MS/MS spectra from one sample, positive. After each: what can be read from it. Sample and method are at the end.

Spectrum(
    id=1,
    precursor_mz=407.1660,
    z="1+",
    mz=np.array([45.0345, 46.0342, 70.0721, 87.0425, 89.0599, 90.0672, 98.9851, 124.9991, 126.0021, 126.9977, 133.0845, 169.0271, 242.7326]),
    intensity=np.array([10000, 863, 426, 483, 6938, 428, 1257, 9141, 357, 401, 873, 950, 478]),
    label=["C2H5O+", "", "", "", "C4H9O2+", "", "H4O4P+", "C2H6O4P+", "", "", "", "", ""]
)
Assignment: Ion C14H32O11P+, likely [M+H]+ of C14H31O11P; structure open. Likely class: Organic phosphoric acids and derivatives. Retention 238 s. Energy setting: 30.
Candidates for C14H31O11P [M+H]+, with the chance of each: 0.19 O=P(O)(O)OCCOCCOCCOCCOCCOCCOCCO (in silico) | 0.81 none of these

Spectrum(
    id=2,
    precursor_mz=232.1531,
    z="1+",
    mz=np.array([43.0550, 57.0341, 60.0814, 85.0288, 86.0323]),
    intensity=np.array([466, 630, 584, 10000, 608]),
    label=["C3H7+", "C3H5O+", "C3H10N+", "C4H5O2+", ""]
)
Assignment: [M+H]+ of CAR 4:0, C11H21NO4; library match, given at the level the spectrum supports. Compound class: acylcarnitine. Retention 233 s. Energy setting: 30.

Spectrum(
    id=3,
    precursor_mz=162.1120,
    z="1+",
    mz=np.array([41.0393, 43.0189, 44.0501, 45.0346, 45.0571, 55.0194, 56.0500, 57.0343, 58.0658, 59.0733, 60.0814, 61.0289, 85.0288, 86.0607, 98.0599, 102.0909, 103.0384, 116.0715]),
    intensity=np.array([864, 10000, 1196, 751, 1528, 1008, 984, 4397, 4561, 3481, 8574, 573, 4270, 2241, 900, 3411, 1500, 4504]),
    label=["C3H5+", "C2H3O+", "C2H6N+", "C2H5O+", "", "", "C3H6N+", "C3H5O+", "C3H8N+", "", "C3H10N+", "C2H5O2+", "C4H5O2+", "C4H8NO+", "C5H8NO+", "C5H12NO+", "C4H7O3+", "C5H10NO2+"]
)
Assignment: Composition C7H16NO3+; not identified further. Likely class: Organonitrogen compounds. Retention 60 s. Energy setting: 30.

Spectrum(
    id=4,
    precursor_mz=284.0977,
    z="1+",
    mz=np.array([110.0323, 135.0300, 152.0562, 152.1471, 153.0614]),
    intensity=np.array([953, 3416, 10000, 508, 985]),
    label=["", "", "C5H6N5O+", "", ""]
)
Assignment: Ion C10H14N5O5+, likely [M+H]+ of C10H13N5O5; structure open. Likely class: Purine nucleosides. Retention 130 s. Energy setting: 30.
Candidates for C10H13N5O5 [M+H]+, with the chance of each: 0.41 Guanosine, Nc1nc2c(ncn2C2OC(CO)C(O)C2O)c(=O)[nH]1 | 0.59 none of these

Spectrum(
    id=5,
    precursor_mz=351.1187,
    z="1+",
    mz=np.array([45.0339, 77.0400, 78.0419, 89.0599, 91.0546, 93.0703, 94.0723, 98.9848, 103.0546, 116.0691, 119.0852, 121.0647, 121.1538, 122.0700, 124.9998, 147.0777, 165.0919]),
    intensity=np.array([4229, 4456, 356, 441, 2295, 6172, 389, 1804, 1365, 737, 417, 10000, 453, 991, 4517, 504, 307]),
    label=["C2H5O+", "", "", "C4H9O2+", "C7H7+", "C7H9+", "", "H4O4P+", "C8H7+", "", "C9H11+", "C8H9O+", "", "", "C2H6O4P+", "", ""]
)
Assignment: Ion C14H24O8P+, likely [M+H]+ of C14H23O8P; structure open. Likely class: Phenol ethers. Retention 298 s. Energy setting: 30.
Candidates for C14H23O8P [M+H]+, with the chance of each: 0.21 O=P(O)(O)OCCOCCOCCOCCOc1ccccc1 (in silico) | 0.79 none of these

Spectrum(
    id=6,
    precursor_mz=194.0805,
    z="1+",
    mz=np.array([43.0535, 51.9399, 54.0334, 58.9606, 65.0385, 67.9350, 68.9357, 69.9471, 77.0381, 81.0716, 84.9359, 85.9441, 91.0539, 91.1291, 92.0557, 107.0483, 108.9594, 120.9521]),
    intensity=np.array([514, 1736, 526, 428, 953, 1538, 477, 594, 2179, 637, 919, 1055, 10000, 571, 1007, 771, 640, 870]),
    label=["C3H7+", "", "C3H4N+", "", "C5H5+", "", "", "", "C6H5+", "", "", "", "C7H7+", "", "", "C7H7O+", "", ""]
)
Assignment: Composition C10H12NO3+; not identified further. Retention 283 s. Energy setting: 30.

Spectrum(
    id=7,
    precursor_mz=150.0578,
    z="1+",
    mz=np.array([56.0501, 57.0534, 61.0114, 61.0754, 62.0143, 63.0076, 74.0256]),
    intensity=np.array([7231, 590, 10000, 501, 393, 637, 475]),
    label=["C3H6N+", "", "C2H5S+", "", "", "", ""]
)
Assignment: [M+H]+, C5H11NO2S, CSCCC(N)C(=O)O, Methionine [level 2]. Belongs to Carboxylic acids and derivatives. Retention 85 s. Energy setting: 30.

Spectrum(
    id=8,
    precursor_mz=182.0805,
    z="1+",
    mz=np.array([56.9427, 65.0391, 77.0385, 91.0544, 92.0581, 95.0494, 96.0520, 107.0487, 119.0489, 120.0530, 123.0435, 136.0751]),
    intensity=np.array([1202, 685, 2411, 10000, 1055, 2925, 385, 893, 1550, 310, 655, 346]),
    label=["", "C5H5+", "C6H5+ phenyl", "C7H7+ benzyl/tropylium", "", "C6H7O+ (piece *c1ccc(O)cc1)", "", "C7H7O+ hydroxybenzyl", "C8H7O+", "", "C7H7O2+", "C8H10NO+ tyrosine immonium"]
)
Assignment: Level 2: Tyrosine | C9H11NO3 | [M+H]+ | NC(Cc1ccc(O)cc1)C(=O)O A positional isomer or stereoisomer could give the same spectrum. Compound class: Organic acids and derivatives > Carboxylic acids and derivatives. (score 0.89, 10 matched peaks). Retention 104 s. Energy setting: 30.

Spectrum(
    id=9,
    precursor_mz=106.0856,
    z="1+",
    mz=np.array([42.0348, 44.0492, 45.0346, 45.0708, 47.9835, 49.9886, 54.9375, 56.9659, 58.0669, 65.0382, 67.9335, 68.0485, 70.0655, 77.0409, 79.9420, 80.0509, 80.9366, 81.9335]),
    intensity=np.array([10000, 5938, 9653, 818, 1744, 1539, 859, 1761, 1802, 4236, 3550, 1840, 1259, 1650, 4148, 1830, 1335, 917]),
    label=["C2H4N+", "C2H6N+", "C2H5O+", "C3H9+", "", "", "", "", "", "", "", "", "C4H8N+", "", "", "", "", ""]
)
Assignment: Composition C4H12NO2+; not identified further. Retention 139 s. Energy setting: 30.

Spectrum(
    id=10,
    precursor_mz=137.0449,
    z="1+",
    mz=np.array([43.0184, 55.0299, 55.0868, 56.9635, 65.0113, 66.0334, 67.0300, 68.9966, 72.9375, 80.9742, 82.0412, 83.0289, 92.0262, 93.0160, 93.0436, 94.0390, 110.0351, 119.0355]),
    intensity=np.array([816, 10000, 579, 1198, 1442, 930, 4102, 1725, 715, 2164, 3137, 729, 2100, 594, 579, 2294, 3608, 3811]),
    label=["", "C2H3N2+", "", "", "", "", "C3H3N2+", "", "", "", "C3H4N3+", "", "", "", "", "C4H4N3+", "C4H4N3O+", "C5H3N4+"]
)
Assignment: Formula C5H4N4O, ion [M+H]+. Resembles Hypoxanthine (O=c1[nH]cnc2[nH]cnc12) but not peak for peak; possibly an isomer. (Imidazopyrimidines). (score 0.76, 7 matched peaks). Retention 86 s. Energy setting: 30.

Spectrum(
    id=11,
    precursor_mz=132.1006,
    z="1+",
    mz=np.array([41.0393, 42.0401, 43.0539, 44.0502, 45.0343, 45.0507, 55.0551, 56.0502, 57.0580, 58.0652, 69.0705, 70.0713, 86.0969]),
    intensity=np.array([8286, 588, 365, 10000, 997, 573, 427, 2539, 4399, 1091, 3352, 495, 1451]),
    label=["C3H5+", "", "", "C2H6N+", "C2H5O+", "", "C4H7+", "C3H6N+", "", "C3H8N+", "C5H9+", "", "C5H12N+"]
)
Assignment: Ion C6H14NO2+, likely [M+H]+ of C6H13NO2; structure open. Likely class: Carboxylic acids and derivatives. Retention 109 s. Energy setting: 30.
Candidates for C6H13NO2 [M+H]+, with the chance of each: 0.39 Leucine, CC(C)CC(N)C(=O)O | 0.20 Isoleucine, CCC(C)C(N)C(=O)O | 0.41 none of these

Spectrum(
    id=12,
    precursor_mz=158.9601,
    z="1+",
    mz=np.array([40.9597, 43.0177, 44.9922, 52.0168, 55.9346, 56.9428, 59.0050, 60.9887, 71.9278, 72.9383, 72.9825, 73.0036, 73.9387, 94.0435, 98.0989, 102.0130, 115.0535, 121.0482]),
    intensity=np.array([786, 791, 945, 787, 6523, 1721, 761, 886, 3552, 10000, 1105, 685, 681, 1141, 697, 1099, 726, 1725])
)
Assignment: No confident match or formula. Retention 194 s. Energy setting: 30.

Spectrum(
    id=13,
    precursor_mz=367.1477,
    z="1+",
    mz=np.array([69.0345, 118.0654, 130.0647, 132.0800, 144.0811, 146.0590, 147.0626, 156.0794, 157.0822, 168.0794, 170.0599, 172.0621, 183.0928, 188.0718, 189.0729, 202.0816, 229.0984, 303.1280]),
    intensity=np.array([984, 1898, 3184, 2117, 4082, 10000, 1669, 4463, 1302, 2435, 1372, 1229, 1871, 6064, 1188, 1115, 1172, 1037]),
    label=["", "C8H8N+", "C9H8N+", "C9H10N+", "C10H10N+", "C9H8NO+", "", "", "", "", "C11H8NO+", "", "C12H11N2+", "C11H10NO2+", "", "", "C13H13N2O2+", ""]
)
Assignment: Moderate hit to 1-beta-D-Glucopyranosyl-L-tryptophan, c1cccc2c1c(CC(N)C(=O)O)cn2C1OC(CO)C(O)C(O)C1O; C17H22N2O7 as [M+H]+. The formula is firmer than the structure. Class: Nucleoside and nucleotide analogues. Retention 239 s. Energy setting: 30.

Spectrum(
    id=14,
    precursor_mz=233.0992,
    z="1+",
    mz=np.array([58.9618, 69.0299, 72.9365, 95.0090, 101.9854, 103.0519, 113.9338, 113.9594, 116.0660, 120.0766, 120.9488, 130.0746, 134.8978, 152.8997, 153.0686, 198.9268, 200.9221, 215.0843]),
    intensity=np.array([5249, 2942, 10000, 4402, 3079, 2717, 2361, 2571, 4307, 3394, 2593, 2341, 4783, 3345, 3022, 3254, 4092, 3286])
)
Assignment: Unknown. Retention 208 s. Energy setting: 30.

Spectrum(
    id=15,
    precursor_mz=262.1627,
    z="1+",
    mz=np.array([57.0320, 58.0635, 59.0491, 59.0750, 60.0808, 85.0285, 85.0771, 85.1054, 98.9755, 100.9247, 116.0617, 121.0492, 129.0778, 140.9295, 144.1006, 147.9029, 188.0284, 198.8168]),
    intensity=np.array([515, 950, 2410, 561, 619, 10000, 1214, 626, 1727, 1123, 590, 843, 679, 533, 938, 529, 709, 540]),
    label=["", "", "C3H7O+", "", "C3H10N+", "C4H5O2+", "", "", "", "", "", "C4H9O4+", "", "", "", "", "", ""]
)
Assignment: Lipid: CAR 5:0;O (C12H23NO5, [M+H]+). Retention 158 s. Energy setting: 30.

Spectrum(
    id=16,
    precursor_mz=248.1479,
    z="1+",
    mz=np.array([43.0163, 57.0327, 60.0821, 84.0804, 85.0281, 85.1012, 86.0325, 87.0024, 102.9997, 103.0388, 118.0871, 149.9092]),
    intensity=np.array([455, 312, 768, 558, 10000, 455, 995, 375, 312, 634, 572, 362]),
    label=["", "", "", "C5H10N+", "C4H5O2+", "C6H13+", "", "", "", "C4H7O3+", "C5H12NO2+", ""]
)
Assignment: Lipid: CAR 4:0;O (C11H21NO5, [M+H]+). Retention 101 s. Energy setting: 30.

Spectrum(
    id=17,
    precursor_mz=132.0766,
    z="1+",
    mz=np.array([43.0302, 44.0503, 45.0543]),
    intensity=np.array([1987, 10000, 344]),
    label=["", "C2H6N+", ""]
)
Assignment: Ion C4H10N3O2+, likely [M+H]+ of C4H9N3O2; structure open. Likely class: Carboxylic acids and derivatives. Retention 64 s. Energy setting: 30.
Candidates for C4H9N3O2 [M+H]+, with the chance of each: 0.38 Creatine, CN(CC(=O)O)C(=N)N | 0.62 none of these

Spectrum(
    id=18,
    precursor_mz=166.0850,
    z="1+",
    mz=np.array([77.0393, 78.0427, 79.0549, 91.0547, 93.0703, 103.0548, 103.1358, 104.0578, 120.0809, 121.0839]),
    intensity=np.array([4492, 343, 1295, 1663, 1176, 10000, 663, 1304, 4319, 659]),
    label=["C6H5+ phenyl", "", "C6H7+ (piece *c1ccccc1)", "C7H7+ benzyl/tropylium", "C7H9+ (piece *Cc1ccccc1)", "C8H7+", "", "", "C8H10N+ phenylalanine immonium", ""]
)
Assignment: Level 2: Phenylalanine | C9H11NO2 | [M+H]+ | NC(Cc1ccccc1)C(=O)O. (Organic acids and derivatives > Carboxylic acids and derivatives). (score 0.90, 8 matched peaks). Retention 209 s. Energy setting: 30.

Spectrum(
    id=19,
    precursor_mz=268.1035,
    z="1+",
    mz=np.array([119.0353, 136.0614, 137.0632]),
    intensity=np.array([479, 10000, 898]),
    label=["C5H3N4+", "C5H6N5+ protonated adenine", ""]
)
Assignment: Level 2: Adenosine | C10H13N5O4 | [M+H]+ | Nc1ncnc2c1ncn2C1OC(CO)C(O)C1O Regioisomers cannot be ruled out by MS2. Compound class: Purine nucleosides. Retention 116 s. Energy setting: 30.

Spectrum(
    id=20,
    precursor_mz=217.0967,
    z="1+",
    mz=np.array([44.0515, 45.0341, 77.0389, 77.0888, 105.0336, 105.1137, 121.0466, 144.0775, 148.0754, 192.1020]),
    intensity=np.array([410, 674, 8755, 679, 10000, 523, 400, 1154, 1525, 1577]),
    label=["", "C2H5O+", "C6H5+", "", "C7H5O+", "", "", "", "C9H10NO+", ""]
)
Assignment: Composition C12H13N2O2+; not identified further. Retention 260 s. Energy setting: 30.

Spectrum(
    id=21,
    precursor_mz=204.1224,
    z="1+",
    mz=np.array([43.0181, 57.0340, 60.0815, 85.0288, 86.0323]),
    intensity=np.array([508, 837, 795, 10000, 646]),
    label=["C2H3O+", "C3H5O+", "C3H10N+ protonated trimethylamine", "C4H5O2+ acylcarnitine marker", ""]
)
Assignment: Putatively Acetylcarnitine (C9H18NO4, [M]+): CC(=O)OC(CC(=O)O)C[N+](C)(C)C No standard was run, so an isomer is possible. (Fatty Acyls). Retention 83 s. Energy setting: 30.

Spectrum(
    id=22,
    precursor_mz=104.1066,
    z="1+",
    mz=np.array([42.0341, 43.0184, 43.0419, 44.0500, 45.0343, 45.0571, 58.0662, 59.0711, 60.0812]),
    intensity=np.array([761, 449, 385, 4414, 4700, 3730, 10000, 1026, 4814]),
    label=["C2H4N+", "C2H3O+", "", "C2H6N+", "C2H5O+", "", "C3H8N+ dimethyliminium", "", "C3H10N+ protonated trimethylamine"]
)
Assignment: [M]+, C5H14NO, C[N+](C)(C)CCO, Choline [level 2]. (Organic nitrogen compounds / Organonitrogen compounds). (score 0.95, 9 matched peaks). Retention 62 s. Energy setting: 30.

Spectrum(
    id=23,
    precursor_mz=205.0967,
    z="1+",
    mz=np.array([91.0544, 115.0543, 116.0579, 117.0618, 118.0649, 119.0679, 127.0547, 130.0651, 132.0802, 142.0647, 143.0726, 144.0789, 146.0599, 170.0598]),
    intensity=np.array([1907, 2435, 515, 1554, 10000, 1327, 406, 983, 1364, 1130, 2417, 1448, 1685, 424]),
    label=["C7H7+", "C9H7+", "", "", "C8H8N+", "", "C10H7+", "C9H8N+", "C9H10N+", "C10H8N+", "", "", "C9H8NO+", "C11H8NO+"]
)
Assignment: Ion C11H13N2O2+, likely [M+H]+ of C11H12N2O2; structure open. Likely class: Indoles and derivatives. Retention 244 s. Energy setting: 30.
Candidates for C11H12N2O2 [M+H]+, with the chance of each: 0.16 Tryptophan, NC(Cc1c[nH]c2ccccc12)C(=O)O | 0.84 none of these

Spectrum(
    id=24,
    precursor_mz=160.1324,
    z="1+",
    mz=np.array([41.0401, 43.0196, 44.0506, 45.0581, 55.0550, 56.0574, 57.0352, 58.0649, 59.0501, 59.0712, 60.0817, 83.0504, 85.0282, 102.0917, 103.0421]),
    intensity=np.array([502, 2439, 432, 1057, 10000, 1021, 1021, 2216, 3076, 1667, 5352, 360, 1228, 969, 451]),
    label=["", "", "C2H6N+", "", "C4H7+", "", "", "C3H8N+", "C3H7O+", "", "C3H10N+", "", "C4H5O2+", "C5H12NO+", ""]
)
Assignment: Composition C8H18NO2+; not identified further. Retention 74 s. Energy setting: 30.

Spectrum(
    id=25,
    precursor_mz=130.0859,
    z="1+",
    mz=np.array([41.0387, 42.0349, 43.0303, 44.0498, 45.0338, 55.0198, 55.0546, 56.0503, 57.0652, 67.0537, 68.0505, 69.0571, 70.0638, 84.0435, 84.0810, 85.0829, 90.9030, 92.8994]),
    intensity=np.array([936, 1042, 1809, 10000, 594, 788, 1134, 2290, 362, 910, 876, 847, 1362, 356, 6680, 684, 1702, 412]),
    label=["C3H5+", "C2H4N+", "", "C2H6N+", "C2H5O+", "", "C4H7+", "C3H6N+", "", "C5H7+", "C4H6N+", "", "C4H8N+", "", "C5H10N+", "", "", ""]
)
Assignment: Ion C6H12NO2+, likely [M+H]+ of C6H11NO2; structure open. Likely class: Carboxylic acids and derivatives. Retention 77 s. Energy setting: 30.

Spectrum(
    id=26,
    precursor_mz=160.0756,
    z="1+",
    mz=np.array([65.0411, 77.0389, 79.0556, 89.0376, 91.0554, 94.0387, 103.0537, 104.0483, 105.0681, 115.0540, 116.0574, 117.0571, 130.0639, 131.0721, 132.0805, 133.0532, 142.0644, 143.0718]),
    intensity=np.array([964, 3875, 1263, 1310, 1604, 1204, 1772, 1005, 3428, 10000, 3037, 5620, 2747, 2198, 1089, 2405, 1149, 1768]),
    label=["", "C6H5+", "", "C7H5+", "C7H7+", "", "C8H7+", "C7H6N+", "", "C9H7+", "", "", "C9H8N+", "", "C9H10N+", "", "C10H8N+", ""]
)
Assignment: Composition C10H10NO+; not identified further. Retention 161 s. Energy setting: 30.

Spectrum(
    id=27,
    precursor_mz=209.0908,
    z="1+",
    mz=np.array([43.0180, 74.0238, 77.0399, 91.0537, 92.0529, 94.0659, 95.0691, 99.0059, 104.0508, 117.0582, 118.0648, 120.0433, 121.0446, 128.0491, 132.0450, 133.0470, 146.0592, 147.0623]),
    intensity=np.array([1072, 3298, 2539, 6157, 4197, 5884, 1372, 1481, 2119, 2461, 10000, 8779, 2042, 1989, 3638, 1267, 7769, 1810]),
    label=["C2H3O+", "C2H4NO2+", "", "C7H7+", "", "C6H8N+ (piece *c1ccccc1N)", "", "", "C7H6N+", "", "C8H8N+", "C7H6NO+ (piece *C(=O)c1ccccc1N)", "", "C9H6N+", "C8H6NO+", "", "C9H8NO+", ""]
)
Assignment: Kynurenine, C10H12N2O3, [M+H]+, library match (level 2). SMILES Nc1ccccc1C(=O)CC(N)C(=O)O Isomers are not excluded. Compound class: Organic oxygen compounds > Organooxygen compounds. Retention 201 s. Energy setting: 30.

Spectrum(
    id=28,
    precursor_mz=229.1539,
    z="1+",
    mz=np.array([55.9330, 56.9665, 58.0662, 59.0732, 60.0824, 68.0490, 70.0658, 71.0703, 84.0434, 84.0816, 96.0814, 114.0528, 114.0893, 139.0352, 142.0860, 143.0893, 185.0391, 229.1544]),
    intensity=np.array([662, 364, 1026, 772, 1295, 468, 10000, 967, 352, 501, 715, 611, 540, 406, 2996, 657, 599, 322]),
    label=["", "", "C3H8N+", "", "", "C4H6N+", "C4H8N+", "", "", "C5H10N+", "C6H10N+", "", "", "", "C7H12NO2+", "", "", "C11H21N2O3+ precursor"]
)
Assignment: Composition C11H21N2O3+; not identified further. Likely class: Carboxylic acids and derivatives. Retention 89 s. Energy setting: 30.
Candidates for C11H20N2O3 [M]+, with the chance of each: 0.30 Tmap, CC(C(=O)N1CCCC1C(=O)[O-])[N+](C)(C)C | 0.70 none of these

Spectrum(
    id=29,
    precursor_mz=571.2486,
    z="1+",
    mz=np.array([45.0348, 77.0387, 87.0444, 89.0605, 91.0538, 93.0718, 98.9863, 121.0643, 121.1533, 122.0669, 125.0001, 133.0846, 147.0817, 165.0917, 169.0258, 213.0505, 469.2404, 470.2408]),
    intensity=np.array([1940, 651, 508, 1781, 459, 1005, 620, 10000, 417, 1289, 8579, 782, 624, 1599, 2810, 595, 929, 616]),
    label=["", "", "", "", "", "", "", "", "", "", "", "", "", "", "", "", "", "C23H33N7O2P+"]
)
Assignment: Formula only (level 4): C27H33F2N8O2P, [M+H]+. Retention 317 s. Energy setting: 30.

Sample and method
MS platform: Agilent 6530 QTOF
This injection: run type: pooled QC; method: metabolomics, positive mode, reversed phase C18, Agilent 6530 QTOF; chromatography: Reversed phase; Agilent ZORBAX Eclipse Plus C18 (50 x 2.1mm,1.8um); material: Blood (serum)
Project: A multi-omic census reveals obesity-associated microRNA miR-let-7 as novel instigator of adipose mitochondrial dysfunction and of intergenerational metabolic decline.
Accession: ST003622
